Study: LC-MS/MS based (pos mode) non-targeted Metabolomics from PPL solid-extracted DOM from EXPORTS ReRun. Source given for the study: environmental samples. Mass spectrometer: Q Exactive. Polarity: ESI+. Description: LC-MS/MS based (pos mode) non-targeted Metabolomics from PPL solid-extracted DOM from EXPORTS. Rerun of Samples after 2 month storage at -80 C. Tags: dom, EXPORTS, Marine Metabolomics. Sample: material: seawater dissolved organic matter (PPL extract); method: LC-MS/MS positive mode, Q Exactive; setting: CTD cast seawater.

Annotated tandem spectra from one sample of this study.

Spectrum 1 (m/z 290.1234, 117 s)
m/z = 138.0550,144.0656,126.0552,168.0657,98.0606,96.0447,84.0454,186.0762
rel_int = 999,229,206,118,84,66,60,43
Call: The ion is C12H20NO7+. Class: Organooxygen compounds.
Peak formulas, by exact mass: 84.0454 C4H6NO+; 96.0447 C5H6NO+; 98.0606 C5H8NO+; 126.0552 C6H8NO2+; 138.0550 C7H8NO2+; 144.0656 C6H10NO3+; 168.0657 C8H10NO3+; 186.0762 C8H12NO4+

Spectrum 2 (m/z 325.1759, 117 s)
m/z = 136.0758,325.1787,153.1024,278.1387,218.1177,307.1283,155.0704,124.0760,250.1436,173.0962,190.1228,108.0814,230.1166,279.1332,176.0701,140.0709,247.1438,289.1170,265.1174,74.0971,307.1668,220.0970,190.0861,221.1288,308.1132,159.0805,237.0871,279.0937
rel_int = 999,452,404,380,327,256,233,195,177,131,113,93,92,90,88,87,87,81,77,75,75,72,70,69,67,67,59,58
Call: The ion is C16H25N2O5+.
Peak formulas, by exact mass: 74.0971 C4H12N+; 108.0814 C7H10N+; 124.0760 C7H10NO+; 136.0758 C8H10NO+; 140.0709 C7H10NO2+; 153.1024 C8H13N2O+; 155.0704 C8H11O3+; 159.0805 C11H11O+; 173.0962 C12H13O+; 190.0861 C11H12NO2+; 190.1228 C12H16NO+; 218.1177 C13H16NO2+; 220.0970 C12H14NO3+; 221.1288 C12H17N2O2+; 237.0871 C11H13N2O4+; 278.1387 C15H20NO4+; 307.1668 C16H23N2O4+; 325.1787 C16H25N2O5+ (precursor)

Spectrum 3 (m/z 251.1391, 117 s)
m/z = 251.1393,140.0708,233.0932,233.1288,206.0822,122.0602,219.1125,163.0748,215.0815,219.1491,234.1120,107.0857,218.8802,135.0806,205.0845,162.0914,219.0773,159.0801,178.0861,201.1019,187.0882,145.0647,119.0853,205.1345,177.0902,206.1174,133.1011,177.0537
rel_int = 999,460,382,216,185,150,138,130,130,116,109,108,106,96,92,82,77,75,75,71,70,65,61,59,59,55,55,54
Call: The ion is C13H19N2O3+.
Peak formulas, by exact mass: 107.0857 C8H11+; 119.0853 C9H11+; 122.0602 C7H8NO+; 133.1011 C10H13+; 135.0806 C9H11O+; 140.0708 C7H10NO2+; 145.0647 C10H9O+; 159.0801 C11H11O+; 162.0914 C10H12NO+; 178.0861 C10H12NO2+; 205.1345 C12H17N2O+; 206.0822 C11H12NO3+; 206.1174 C12H16NO2+; 233.1288 C13H17N2O2+; 251.1393 C13H19N2O3+ (precursor)

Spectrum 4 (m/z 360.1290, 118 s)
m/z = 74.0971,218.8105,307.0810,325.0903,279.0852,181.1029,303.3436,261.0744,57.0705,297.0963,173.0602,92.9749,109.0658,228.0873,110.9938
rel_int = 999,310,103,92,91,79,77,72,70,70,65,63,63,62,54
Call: The ion is C15H22NO9+. This ion alone may not settle the call.
Peak formulas, by exact mass: 57.0705 C4H9+; 74.0971 C4H12N+; 109.0658 C7H9O+; 173.0602 C11H9O2+; 228.0873 C10H14NO5+

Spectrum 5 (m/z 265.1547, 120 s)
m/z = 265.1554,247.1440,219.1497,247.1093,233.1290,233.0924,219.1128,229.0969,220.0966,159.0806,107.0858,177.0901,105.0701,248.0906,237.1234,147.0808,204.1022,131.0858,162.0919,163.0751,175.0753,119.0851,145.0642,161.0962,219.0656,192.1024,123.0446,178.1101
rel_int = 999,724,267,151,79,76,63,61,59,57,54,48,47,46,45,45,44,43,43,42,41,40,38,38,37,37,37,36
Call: The ion is C14H21N2O3+.
Peak formulas, by exact mass: 105.0701 C8H9+; 107.0858 C8H11+; 119.0851 C9H11+; 123.0446 C7H7O2+; 131.0858 C10H11+; 147.0808 C10H11O+; 159.0806 C11H11O+; 161.0962 C11H13O+; 162.0919 C10H12NO+; 163.0751 C10H11O2+; 175.0753 C11H11O2+; 192.1024 C11H14NO2+; 204.1022 C12H14NO2+; 219.1128 C12H15N2O2+; 219.1497 C13H19N2O+; 220.0966 C12H14NO3+; 233.1290 C13H17N2O2+; 237.1234 C12H17N2O3+; 247.1440 C14H19N2O2+; 265.1554 C14H21N2O3+ (precursor)

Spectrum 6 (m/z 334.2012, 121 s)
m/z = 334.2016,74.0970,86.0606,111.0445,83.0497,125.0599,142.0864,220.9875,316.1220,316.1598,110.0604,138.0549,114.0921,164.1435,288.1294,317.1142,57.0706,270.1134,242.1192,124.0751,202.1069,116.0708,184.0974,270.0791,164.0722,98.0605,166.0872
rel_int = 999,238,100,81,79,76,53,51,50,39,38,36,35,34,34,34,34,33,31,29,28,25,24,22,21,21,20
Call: The ion is C19H28NO4+.
Peak formulas, by exact mass: 57.0706 C4H9+; 74.0970 C4H12N+; 83.0497 C5H7O+; 86.0606 C4H8NO+; 98.0605 C5H8NO+; 110.0604 C6H8NO+; 111.0445 C6H7O2+; 114.0921 C6H12NO+; 116.0708 C5H10NO2+; 124.0751 C7H10NO+; 125.0599 C7H9O2+; 138.0549 C7H8NO2+; 142.0864 C7H12NO2+; 164.1435 C11H18N+; 166.0872 C9H12NO2+; 184.0974 C9H14NO3+; 334.2016 C19H28NO4+ (precursor)

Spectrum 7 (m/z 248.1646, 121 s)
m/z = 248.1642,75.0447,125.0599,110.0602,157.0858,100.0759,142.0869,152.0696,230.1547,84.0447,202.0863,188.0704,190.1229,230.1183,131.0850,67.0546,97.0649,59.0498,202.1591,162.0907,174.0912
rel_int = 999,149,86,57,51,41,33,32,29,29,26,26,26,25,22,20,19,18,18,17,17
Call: The ion is C15H22NO2+.
Peak formulas, by exact mass: 59.0498 C3H7O+; 67.0546 C5H7+; 75.0447 C3H7O2+; 84.0447 C4H6NO+; 97.0649 C6H9O+; 100.0759 C5H10NO+; 110.0602 C6H8NO+; 125.0599 C7H9O2+; 131.0850 C10H11+; 142.0869 C7H12NO2+; 174.0912 C11H12NO+; 190.1229 C12H16NO+; 202.1591 C14H20N+; 230.1547 C15H20NO+; 248.1642 C15H22NO2+ (precursor)

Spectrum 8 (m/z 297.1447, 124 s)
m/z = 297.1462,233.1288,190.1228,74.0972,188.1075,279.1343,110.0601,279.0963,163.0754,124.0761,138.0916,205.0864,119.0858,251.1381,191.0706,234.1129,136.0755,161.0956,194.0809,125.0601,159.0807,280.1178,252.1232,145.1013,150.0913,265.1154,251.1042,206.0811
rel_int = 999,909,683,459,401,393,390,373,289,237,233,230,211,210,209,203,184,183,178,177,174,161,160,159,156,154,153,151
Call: The ion is C14H21N2O5+.
Peak formulas, by exact mass: 74.0972 C4H12N+; 110.0601 C6H8NO+; 119.0858 C9H11+; 124.0761 C7H10NO+; 125.0601 C7H9O2+; 136.0755 C8H10NO+; 138.0916 C8H12NO+; 145.1013 C11H13+; 150.0913 C9H12NO+; 159.0807 C11H11O+; 163.0754 C10H11O2+; 188.1075 C12H14NO+; 190.1228 C12H16NO+; 191.0706 C11H11O3+; 194.0809 C10H12NO3+; 205.0864 C12H13O3+; 206.0811 C11H12NO3+; 233.1288 C13H17N2O2+; 234.1129 C13H16NO3+; 251.1042 C12H15N2O4+; 252.1232 C13H18NO4+; 279.1343 C14H19N2O4+; 297.1462 C14H21N2O5+ (precursor)

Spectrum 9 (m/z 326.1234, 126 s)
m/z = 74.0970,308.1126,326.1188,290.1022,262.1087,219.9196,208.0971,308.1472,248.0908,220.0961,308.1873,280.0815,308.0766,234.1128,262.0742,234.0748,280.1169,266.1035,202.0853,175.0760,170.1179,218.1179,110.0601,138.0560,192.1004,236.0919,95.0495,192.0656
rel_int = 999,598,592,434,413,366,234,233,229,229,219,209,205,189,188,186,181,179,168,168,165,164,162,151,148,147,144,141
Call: The ion is C15H20NO7+.
Peak formulas, by exact mass: 74.0970 C4H12N+; 95.0495 C6H7O+; 110.0601 C6H8NO+; 138.0560 C7H8NO2+; 170.1179 C9H16NO2+; 175.0760 C11H11O2+; 192.0656 C10H10NO3+; 208.0971 C11H14NO3+; 218.1179 C13H16NO2+; 234.1128 C13H16NO3+; 236.0919 C12H14NO4+; 262.1087 C14H16NO4+; 266.1035 C13H16NO5+

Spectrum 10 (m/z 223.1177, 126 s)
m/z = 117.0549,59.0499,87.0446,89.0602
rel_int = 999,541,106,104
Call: C9H19O6+; most likely C9H18O6 as [M+H]+. No structure assigned. Class: Carboxylic acids and derivatives.
Peak formulas, by exact mass: 59.0499 C3H7O+; 87.0446 C4H7O2+; 89.0602 C4H9O2+; 117.0549 C5H9O3+
Candidates for C9H18O6 [M+H]+, with the chance of each: methyl 2-[2-[2-(2-hydroxyethoxy)ethoxy]ethoxy]acetate, COC(=O)COCCOCCOCCO: 0.22; 2-[2-(2-hydroxyethoxy)ethoxy]ethyl 2-methoxyacetate, COCC(=O)OCCOCCOCCO: 0.12; none of these: 0.66

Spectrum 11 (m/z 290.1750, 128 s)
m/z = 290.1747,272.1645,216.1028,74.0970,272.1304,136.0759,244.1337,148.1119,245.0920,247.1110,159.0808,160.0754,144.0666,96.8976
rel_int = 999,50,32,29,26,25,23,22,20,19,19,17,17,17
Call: The ion is C17H24NO3+.
Peak formulas, by exact mass: 74.0970 C4H12N+; 136.0759 C8H10NO+; 144.0666 C6H10NO3+; 148.1119 C10H14N+; 159.0808 C11H11O+; 160.0754 C10H10NO+; 216.1028 C13H14NO2+; 244.1337 C15H18NO2+; 272.1645 C17H22NO2+; 290.1747 C17H24NO3+ (precursor)

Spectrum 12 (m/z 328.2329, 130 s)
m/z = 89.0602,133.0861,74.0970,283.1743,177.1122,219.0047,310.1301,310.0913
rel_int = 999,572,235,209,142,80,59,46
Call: The ion is C14H34NO7+. Class: Organooxygen compounds.
Peak formulas, by exact mass: 89.0602 C4H9O2+; 133.0861 C6H13O3+; 177.1122 C8H17O4+
